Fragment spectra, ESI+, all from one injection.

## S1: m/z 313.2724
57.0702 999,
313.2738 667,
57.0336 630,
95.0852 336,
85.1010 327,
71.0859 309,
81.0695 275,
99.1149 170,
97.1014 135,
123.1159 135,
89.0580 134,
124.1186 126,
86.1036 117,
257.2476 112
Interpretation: The ion is C19H37O3+. Retention time: 12.4 min.
Peaks:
  57.0336 C3H5O+
  57.0702 C4H9+
  71.0859 C5H11+
  81.0695 C6H9+
  85.1010 C6H13+
  95.0852 C7H11+
  97.1014 C7H13+
  123.1159 C9H15+
  257.2476 C16H33O2+
  313.2738 C19H37O3+ precursor

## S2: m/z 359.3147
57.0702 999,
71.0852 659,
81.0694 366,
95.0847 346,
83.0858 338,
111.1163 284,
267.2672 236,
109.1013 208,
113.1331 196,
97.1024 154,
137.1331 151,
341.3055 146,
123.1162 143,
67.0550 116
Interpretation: [M+H]+ of C21H42O4. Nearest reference: MG 18:0; the fit is partial. Retention time: 13.6 min.
Peaks:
  57.0702 C4H9+
  67.0550 C5H7+
  71.0852 C5H11+
  81.0694 C6H9+
  83.0858 C6H11+
  95.0847 C7H11+
  109.1013 C8H13+
  111.1163 C8H15+
  123.1162 C9H15+
  137.1331 C10H17+
  267.2672 C18H35O+
  341.3055 C21H41O3+

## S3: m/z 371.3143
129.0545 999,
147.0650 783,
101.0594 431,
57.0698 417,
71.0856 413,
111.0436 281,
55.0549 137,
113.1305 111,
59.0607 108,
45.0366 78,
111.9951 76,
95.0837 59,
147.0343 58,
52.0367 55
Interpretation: C22H42O4, [M+H]+: Di(2-ethylhexyl) adipate or an isomer (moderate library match). C(C)C(CCCC)COC(=O)CCCCC(=O)OCC(CC)CCCC. Retention time: 14.3 min.
Peaks:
  55.0549 C4H7+
  57.0698 C4H9+
  71.0856 C5H11+
  101.0594 C5H9O2+
  111.0436 C6H7O2+
  129.0545 C6H9O3+
  147.0650 C6H11O4+

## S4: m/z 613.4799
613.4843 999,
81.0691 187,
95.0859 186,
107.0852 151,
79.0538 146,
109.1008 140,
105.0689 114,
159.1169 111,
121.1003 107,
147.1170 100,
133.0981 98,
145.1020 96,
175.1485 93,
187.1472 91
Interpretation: The ion is C39H65O5+. Retention time: 15.2 min.
Peaks:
  79.0538 C6H7+
  81.0691 C6H9+
  95.0859 C7H11+
  105.0689 C8H9+
  107.0852 C8H11+
  109.1008 C8H13+
  121.1003 C9H13+
  147.1170 C11H15+
  159.1169 C12H15+
  175.1485 C13H19+
  187.1472 C14H19+
  613.4843 C39H65O5+ precursor

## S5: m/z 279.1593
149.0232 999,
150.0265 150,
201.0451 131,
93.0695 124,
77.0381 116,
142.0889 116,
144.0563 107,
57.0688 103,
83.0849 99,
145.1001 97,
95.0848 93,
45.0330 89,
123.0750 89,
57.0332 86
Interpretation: The ion is C16H23O4+. Retention time: 16.0 min.
Candidates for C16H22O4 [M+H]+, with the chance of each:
  Octyl hydrogen phthalate, CCCCCCCCOC(=O)c1ccccc1C(=O)O (0.08)
  Diisobutyl phthalate, CC(C)COC(=O)c1ccccc1C(=O)OCC(C)C (0.06)
  MEHP, CCCCC(CC)COC(=O)c1ccccc1C(=O)O (0.05)
  Dibutyl phthalate, CCCCOC(=O)c1ccccc1C(=O)OCCCC (0.04)
  something else (0.77)
Peaks:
  45.0330 C2H5O+
  57.0332 C3H5O+
  57.0688 C4H9+
  77.0381 C6H5+
  83.0849 C6H11+
  93.0695 C7H9+
  95.0848 C7H11+
  144.0563 C10H8O+•
  145.1001 C11H13+
  149.0232 C8H5O3+

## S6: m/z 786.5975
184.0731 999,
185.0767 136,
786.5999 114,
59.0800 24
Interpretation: Level 3: PC 36:2 | C44H84NO8P | [M+H]+. Retention time: 17.2 min.
Peaks:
  184.0731 C5H15NO4P+
  786.5999 C44H85NO8P+ precursor

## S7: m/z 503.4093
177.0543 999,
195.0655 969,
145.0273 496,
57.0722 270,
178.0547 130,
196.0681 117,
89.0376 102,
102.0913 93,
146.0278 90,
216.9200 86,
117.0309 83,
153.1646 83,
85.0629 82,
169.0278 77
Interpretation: The ion is C32H55O4+. Retention time: 17.6 min.
Peaks:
  89.0376 C7H5+
  145.0273 C9H5O2+
  177.0543 C10H9O3+
  195.0655 C10H11O4+

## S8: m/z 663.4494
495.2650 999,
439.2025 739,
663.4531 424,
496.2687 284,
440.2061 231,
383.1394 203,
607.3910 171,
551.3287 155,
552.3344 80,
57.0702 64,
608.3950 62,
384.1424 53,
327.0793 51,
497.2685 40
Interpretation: [M+H]+, C42H63O4P, CC(C)(C)c1ccc(OP(=O)(Oc2ccc(C(C)(C)C)cc2C(C)(C)C)Oc2ccc(C(C)(C)C)cc2C(C)(C)C)c(C(C)(C)C)c1, Tris(2,4-di-tert-butylphenyl)phosphate [level 2]. Retention time: 17.7 min.
Peaks:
  383.1394 C22H24O4P+
  439.2025 C26H32O4P+
  495.2650 C30H40O4P+
  551.3287 C34H48O4P+
  607.3910 C38H56O4P+
  663.4531 C42H64O4P+ precursor

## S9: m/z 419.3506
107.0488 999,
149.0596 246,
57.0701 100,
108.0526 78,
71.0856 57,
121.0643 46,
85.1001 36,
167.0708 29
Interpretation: The ion is C27H47O3+. Retention time: 18.6 min.
Peaks:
  57.0701 C4H9+
  71.0856 C5H11+
  107.0488 C7H7O+
  121.0643 C8H9O+
  149.0596 C9H9O2+

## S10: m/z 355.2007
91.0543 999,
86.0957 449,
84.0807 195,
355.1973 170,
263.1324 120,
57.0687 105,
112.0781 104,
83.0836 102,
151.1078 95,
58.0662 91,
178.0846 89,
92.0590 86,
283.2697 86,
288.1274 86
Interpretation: The ion is C21H27N2O3+. Retention time: 18.6 min.
Peaks:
  84.0807 C5H10N+
  86.0957 C5H12N+
  91.0543 C7H7+
  151.1078 C5H15N2O3+
  355.1973 C21H27N2O3+ precursor

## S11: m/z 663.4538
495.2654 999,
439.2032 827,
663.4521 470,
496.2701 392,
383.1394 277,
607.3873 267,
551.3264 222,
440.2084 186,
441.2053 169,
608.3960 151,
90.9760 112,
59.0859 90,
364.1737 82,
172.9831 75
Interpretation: C42H64O4P+; most likely C42H63O4P as [M+H]+. No structure assigned. Retention time: 18.8 min.
Candidates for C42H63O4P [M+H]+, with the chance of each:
  Tris(2,4-di-tert-butylphenyl)phosphate, CC(C)(C)c1ccc(OP(=O)(Oc2ccc(C(C)(C)C)cc2C(C)(C)C)Oc2ccc(C(C)(C)C)cc2C(C)(C)C)c(C(C)(C)C)c1 (0.42)
  tris(2,6-ditert-butylphenyl) phosphate, CC(C)(C)c1cccc(C(C)(C)C)c1OP(=O)(Oc1c(C(C)(C)C)cccc1C(C)(C)C)Oc1c(C(C)(C)C)cccc1C(C)(C)C (0.08)
  tris(2,5-ditert-butylphenyl) phosphate, CC(C)(C)c1ccc(C(C)(C)C)c(OP(=O)(Oc2cc(C(C)(C)C)ccc2C(C)(C)C)Oc2cc(C(C)(C)C)ccc2C(C)(C)C)c1 (0.04)
  something else (0.46)
Peaks:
  59.0859 C4H11+
  383.1394 C22H24O4P+
  439.2032 C26H32O4P+
  495.2654 C30H40O4P+
  551.3264 C34H48O4P+
  607.3873 C38H56O4P+
  608.3960 C38H57O4P+•
  663.4521 C42H64O4P+ precursor

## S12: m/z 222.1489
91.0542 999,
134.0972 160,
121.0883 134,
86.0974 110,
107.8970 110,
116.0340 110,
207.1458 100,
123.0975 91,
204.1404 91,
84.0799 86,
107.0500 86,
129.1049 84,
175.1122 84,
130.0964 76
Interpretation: The ion is C13H20NO2+. Retention time: 18.9 min.
Peaks:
  84.0799 C5H10N+
  91.0542 C7H7+
  121.0883 C8H11N+•
  175.1122 C12H15O+

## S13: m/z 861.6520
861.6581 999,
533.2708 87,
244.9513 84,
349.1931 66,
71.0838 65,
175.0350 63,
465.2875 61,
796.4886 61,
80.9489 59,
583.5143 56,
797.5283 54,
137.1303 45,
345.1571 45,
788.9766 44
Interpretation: Unassigned. Retention time: 19.0 min.

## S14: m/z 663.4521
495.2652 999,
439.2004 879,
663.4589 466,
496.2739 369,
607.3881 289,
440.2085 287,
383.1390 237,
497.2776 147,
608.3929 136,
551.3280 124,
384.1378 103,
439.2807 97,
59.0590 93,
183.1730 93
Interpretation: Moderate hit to Tris(2,4-di-tert-butylphenyl)phosphate, CC(C)(C)c1ccc(OP(=O)(Oc2ccc(C(C)(C)C)cc2C(C)(C)C)Oc2ccc(C(C)(C)C)cc2C(C)(C)C)c(C(C)(C)C)c1; C42H63O4P as [M+H]+. The formula is firmer than the structure. Retention time: 20.1 min.
Peaks:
  383.1390 C22H24O4P+
  439.2004 C26H32O4P+
  440.2085 C26H33O4P+•
  495.2652 C30H40O4P+
  496.2739 C30H41O4P+•
  551.3280 C34H48O4P+
  607.3881 C38H56O4P+
  663.4589 C42H64O4P+ precursor

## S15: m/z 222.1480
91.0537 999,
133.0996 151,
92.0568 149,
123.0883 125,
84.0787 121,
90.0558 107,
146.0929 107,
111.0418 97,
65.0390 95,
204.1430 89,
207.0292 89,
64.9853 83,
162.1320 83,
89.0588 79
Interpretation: The ion is C13H20NO2+. Retention time: 20.5 min.
Peaks:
  65.0390 C5H5+
  91.0537 C7H7+

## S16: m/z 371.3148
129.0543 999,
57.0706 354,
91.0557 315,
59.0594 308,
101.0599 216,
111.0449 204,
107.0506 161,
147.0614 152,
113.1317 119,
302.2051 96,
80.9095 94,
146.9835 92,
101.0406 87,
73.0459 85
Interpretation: The ion is C22H43O4+. Retention time: 21.3 min.
Peaks:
  57.0706 C4H9+
  101.0599 C5H9O2+
  113.1317 C8H17+
  129.0543 C6H9O3+

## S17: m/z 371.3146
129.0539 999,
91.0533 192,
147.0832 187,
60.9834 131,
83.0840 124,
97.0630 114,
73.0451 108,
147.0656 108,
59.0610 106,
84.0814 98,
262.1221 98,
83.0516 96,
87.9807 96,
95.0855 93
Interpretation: The ion is C22H43O4+. Retention time: 21.7 min.
Peaks:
  91.0533 C7H7+
  95.0855 C7H11+
  129.0539 C6H9O3+
  147.0656 C6H11O4+

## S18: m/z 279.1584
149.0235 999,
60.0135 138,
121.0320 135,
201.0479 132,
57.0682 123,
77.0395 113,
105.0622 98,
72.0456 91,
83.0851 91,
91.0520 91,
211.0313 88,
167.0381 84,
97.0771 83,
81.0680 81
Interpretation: The ion is C16H23O4+. Retention time: 22.8 min.
Candidates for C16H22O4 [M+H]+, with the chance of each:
  Diisobutyl phthalate, CC(C)COC(=O)c1ccccc1C(=O)OCC(C)C (0.09)
  Octyl hydrogen phthalate, CCCCCCCCOC(=O)c1ccccc1C(=O)O (0.06)
  Dibutyl phthalate, CCCCOC(=O)c1ccccc1C(=O)OCCCC (0.04)
  something else (0.81)
Peaks:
  83.0851 C6H11+
  149.0235 C8H5O3+

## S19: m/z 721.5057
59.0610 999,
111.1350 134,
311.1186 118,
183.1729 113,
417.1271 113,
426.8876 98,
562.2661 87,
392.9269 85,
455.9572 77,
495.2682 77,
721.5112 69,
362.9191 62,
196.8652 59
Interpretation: No confident match or formula. Retention time: 23.0 min.

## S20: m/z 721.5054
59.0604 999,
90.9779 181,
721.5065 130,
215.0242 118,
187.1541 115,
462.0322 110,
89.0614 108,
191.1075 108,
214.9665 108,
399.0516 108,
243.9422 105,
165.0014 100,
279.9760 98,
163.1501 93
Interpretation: No annotation. Retention time: 23.2 min.

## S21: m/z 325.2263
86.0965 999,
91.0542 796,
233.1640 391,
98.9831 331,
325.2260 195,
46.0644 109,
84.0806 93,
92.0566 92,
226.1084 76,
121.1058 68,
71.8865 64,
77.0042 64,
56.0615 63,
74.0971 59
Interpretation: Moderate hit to Denatonium, CC[N+](CC)(CC(=O)Nc1c(C)cccc1C)Cc1ccccc1; C21H29N2O as [M]+. The formula is firmer than the structure. Retention time: 25.9 min.
Peaks:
  84.0806 C5H10N+
  86.0965 C5H12N+
  91.0542 C7H7+
  233.1640 C14H21N2O+
  325.2260 C21H29N2O+ precursor

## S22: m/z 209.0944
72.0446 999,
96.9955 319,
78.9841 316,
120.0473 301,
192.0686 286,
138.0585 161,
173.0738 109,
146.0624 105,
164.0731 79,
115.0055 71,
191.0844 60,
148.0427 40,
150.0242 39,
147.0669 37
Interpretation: C7H17N2O3S+; most likely C7H16N2O3S as [M+H]+. No structure assigned. Retention time: 27.7 min.
Peaks:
  72.0446 C3H6NO+
  78.9841 CH3O2S+
  96.9955 CH5O3S+
  120.0473 C4H10NOS+
  138.0585 C4H12NO2S+
  146.0624 C6H12NOS+
  164.0731 C6H14NO2S+
  173.0738 C7H13N2OS+
  191.0844 C7H15N2O2S+
  192.0686 C7H14NO3S+

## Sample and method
Organism: Nepenthes x ventrata
Instrument: Bruker Daltonics maXis series
Extract: non-polar (MTBE)
Material: pitcher tissue
Method: diluted 1:10 injection, positive mode
Time: 0 h
Treatment: untreated (no prey)
Study: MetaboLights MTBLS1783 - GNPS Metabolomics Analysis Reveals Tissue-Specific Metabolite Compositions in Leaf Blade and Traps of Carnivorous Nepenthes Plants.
